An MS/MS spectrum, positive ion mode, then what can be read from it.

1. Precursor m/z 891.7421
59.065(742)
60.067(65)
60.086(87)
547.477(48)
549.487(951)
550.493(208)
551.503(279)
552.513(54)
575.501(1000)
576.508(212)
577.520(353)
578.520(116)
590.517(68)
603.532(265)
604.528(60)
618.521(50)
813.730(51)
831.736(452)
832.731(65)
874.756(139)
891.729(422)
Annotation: Tentative composition C56H100NaO6+. RT 616 s.

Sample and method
Organism: Homo sapiens
Study design: Lipidomics of subcutaneous white adipose tissue biopsies from patients carrying different hormone-sensitive lipase (HSL) variants. The design compares wild type, heterozygous and knockout HSL carriers.
This injection: material: white subcutaneous adipose tissue; method: QTOF positive mode
Project: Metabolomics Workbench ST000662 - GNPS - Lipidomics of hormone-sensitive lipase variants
